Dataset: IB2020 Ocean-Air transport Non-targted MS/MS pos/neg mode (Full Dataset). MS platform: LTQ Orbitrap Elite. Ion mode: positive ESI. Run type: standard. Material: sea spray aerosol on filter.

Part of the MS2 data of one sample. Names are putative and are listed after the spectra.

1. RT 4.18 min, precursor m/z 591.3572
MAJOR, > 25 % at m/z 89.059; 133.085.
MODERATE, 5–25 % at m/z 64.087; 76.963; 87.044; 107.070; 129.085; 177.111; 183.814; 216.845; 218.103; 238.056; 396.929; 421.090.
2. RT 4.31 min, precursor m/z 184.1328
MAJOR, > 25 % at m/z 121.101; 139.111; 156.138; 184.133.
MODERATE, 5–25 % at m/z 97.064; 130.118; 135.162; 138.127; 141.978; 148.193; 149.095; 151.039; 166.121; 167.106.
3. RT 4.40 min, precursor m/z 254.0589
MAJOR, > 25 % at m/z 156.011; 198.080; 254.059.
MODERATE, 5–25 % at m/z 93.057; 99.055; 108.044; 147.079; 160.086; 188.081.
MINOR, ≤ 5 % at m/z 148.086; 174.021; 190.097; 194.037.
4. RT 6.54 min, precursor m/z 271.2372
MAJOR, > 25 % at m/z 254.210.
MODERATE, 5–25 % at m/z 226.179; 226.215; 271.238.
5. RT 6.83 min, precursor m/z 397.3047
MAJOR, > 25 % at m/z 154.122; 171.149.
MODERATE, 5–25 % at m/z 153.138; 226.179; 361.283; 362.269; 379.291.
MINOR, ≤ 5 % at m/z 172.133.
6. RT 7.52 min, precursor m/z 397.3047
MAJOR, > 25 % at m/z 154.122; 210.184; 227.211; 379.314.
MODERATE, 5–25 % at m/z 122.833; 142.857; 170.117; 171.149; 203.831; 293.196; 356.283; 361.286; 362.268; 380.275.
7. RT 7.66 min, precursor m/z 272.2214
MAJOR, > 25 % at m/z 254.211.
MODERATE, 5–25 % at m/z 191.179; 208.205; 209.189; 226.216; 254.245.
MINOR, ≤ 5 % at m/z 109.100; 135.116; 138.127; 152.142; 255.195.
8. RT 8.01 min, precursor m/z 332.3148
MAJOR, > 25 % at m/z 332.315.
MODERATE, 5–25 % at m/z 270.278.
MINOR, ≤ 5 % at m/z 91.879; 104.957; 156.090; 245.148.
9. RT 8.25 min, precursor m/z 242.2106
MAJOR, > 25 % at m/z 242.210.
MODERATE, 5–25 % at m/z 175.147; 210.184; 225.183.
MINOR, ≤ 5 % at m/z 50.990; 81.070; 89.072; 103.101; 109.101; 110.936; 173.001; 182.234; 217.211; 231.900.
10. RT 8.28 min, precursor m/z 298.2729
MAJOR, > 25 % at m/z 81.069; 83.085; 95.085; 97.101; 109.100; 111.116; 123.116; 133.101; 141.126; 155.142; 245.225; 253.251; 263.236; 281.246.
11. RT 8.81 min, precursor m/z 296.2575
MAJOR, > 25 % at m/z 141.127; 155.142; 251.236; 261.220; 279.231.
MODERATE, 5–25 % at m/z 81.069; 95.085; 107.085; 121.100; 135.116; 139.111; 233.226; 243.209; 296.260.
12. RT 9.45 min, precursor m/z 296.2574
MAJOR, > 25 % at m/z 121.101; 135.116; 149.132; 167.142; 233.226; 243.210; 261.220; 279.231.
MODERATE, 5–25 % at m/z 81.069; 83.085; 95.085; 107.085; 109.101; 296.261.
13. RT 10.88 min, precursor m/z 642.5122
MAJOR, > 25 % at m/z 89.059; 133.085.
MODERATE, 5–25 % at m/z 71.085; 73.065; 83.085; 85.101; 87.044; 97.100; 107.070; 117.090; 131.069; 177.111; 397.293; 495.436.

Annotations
1 (591.3572): The ion is C26H55O14+. This ion alone may not settle the call.
Fragment ions: 87.044 = C4H7O2+; 89.059 = C4H9O2+; 107.070 = C4H11O3+; 133.085 = C6H13O3+; 177.111 = C8H17O4+
2 (184.1328): The ion is C10H18NO2+.
Fragment ions: 97.064 = C6H9O+ (C4H9NO lost); 121.101 = C9H13+ (CH5NO2 lost); 138.127 = C9H16N+ (CH2O2 lost); 139.111 = C9H15O+ (CH3NO lost); 149.095 = C10H13O+ (H2O + NH3 lost); 156.138 = C9H18NO+ (CO lost); 166.121 = C10H16NO+ (H2O lost); 167.106 = C10H15O2+ (NH3 lost); 184.133 = precursor
3 (254.0589): C10H12N3O3S+; most likely C10H11N3O3S as [M+H]+. No structure assigned.
Fragment ions: 99.055 = C4H7N2O+; 108.044 = C6H6NO+; 147.079 = C8H9N3+•; 156.011 = C6H6NO2S+ (C4H6N2O lost); 160.086 = C9H10N3+ (CH2O3S lost); 188.081 = C10H10N3O+ (H2O2S lost); 254.059 = precursor
4 (271.2372): C15H31N2O2+; most likely C15H30N2O2 as [M+H]+. No structure assigned.
Fragment ions: 226.179 = C13H24NO2+ (C2H7N lost); 226.215 = C14H28NO+ (CH3NO lost); 254.210 = C15H28NO2+ (NH3 lost); 271.238 = precursor
5 (397.3047): C22H41N2O4+; most likely C22H40N2O4 as [M+H]+. No structure assigned.
Fragment ions: 153.138 = C9H17N2+; 154.122 = C9H16NO+; 171.149 = C9H19N2O+; 226.179 = C13H24NO2+; 361.283 = C22H37N2O2+ (2 H2O lost); 362.269 = C22H36NO3+ (H2O + NH3 lost)
Structure candidates for C22H40N2O4 [M+H]+, most likely first: NC(=O)CC1(CNC(=O)CCCCCCCCCCCC(=O)O)CCCCC1 (in silico) (0.11); something else (0.89)
6 (397.3047): The ion is C22H41N2O4+.
Fragment ions: 154.122 = C9H16NO+; 170.117 = C9H16NO2+; 171.149 = C9H19N2O+; 210.184 = C13H24NO+; 227.211 = C13H27N2O+; 362.268 = C22H36NO3+ (H2O + NH3 lost)
7 (272.2214): C15H30NO3+; most likely C15H29NO3 as [M+H]+. No structure assigned.
Fragment ions: 135.116 = C10H15+; 138.127 = C9H16N+; 152.142 = C10H18N+; 191.179 = C14H23+ (CH7NO3 lost); 208.205 = C14H26N+ (CH2O2 + H2O lost); 209.189 = C14H25O+ (CH5NO2 lost); 226.216 = C14H28NO+ (CH2O2 lost); 254.211 = C15H28NO2+ (H2O lost); 255.195 = C15H27O3+ (NH3 lost)
8 (332.3148): The ion is C19H42NO3+.
Fragment ions: 270.278 = C17H36NO+ (C2H6O2 lost); 332.315 = precursor
9 (242.2106): The ion is C14H28NO2+.
Fragment ions: 81.070 = C6H9+; 109.101 = C8H13+; 175.147 = C13H19+ (CH9NO2 lost); 210.184 = C13H24NO+ (CH4O lost); 225.183 = C14H25O2+ (NH3 lost); 242.210 = precursor
Structure candidates, most likely first: methyl (Z)-13-aminotridec-8-enoate, COC(=O)CCCCCCC=CCCCCN as [M+H]+ (0.14); methyl (1R,2S)-2-aminocyclododecane-1-carboxylate, COC(=O)C1CCCCCCCCCCC1N as [M+H]+ (0.04); COC1CCC2(C)C(C)C(C)CC3OC32C1 as [M+NH4]+ (0.03); something else (0.79)
10 (298.2729): The ion is C18H36NO2+.
Fragment ions: 81.069 = C6H9+; 83.085 = C6H11+; 95.085 = C7H11+; 97.101 = C7H13+; 109.100 = C8H13+; 111.116 = C8H15+; 123.116 = C9H15+; 133.101 = C10H13+; 141.126 = C9H17O+; 155.142 = C10H19O+; 245.225 = C18H29+ (2 H2O + NH3 lost); 253.251 = C17H33O+ (CH3NO lost); 263.236 = C18H31O+ (H2O + NH3 lost); 281.246 = C18H33O2+ (NH3 lost)
11 (296.2575): The ion is C18H34NO2+.
Fragment ions: 81.069 = C6H9+; 95.085 = C7H11+; 107.085 = C8H11+; 121.100 = C9H13+; 135.116 = C10H15+; 139.111 = C9H15O+; 141.127 = C9H17O+; 155.142 = C10H19O+; 233.226 = C17H29+ (CH5NO2 lost); 243.209 = C18H27+ (2 H2O + NH3 lost); 251.236 = C17H31O+ (CH3NO lost); 261.220 = C18H29O+ (H2O + NH3 lost); 279.231 = C18H31O2+ (NH3 lost); 296.260 = precursor
12 (296.2574): The ion is C18H34NO2+.
Fragment ions: 81.069 = C6H9+; 83.085 = C6H11+; 95.085 = C7H11+; 107.085 = C8H11+; 109.101 = C8H13+; 121.101 = C9H13+; 135.116 = C10H15+; 149.132 = C11H17+; 167.142 = C11H19O+; 233.226 = C17H29+ (CH5NO2 lost); 243.210 = C18H27+ (2 H2O + NH3 lost); 261.220 = C18H29O+ (H2O + NH3 lost); 279.231 = C18H31O2+ (NH3 lost)
13 (642.5122): C33H72NO10+; most likely C33H68O10 as [M+NH4]+. No structure assigned.
Fragment ions: 71.085 = C5H11+; 73.065 = C4H9O+; 83.085 = C6H11+; 85.101 = C6H13+; 87.044 = C4H7O2+; 89.059 = C4H9O2+; 97.100 = C7H13+; 107.070 = C4H11O3+; 117.090 = C6H13O2+; 131.069 = C6H11O3+; 133.085 = C6H13O3+; 177.111 = C8H17O4+
Structure candidates for C33H68O10 [M+NH4]+, most likely first: CCCCCCCCCCCCCCCOCCOCCOCCOCCOCCOCCOCCOCCOCCO (0.30); something else (0.70)
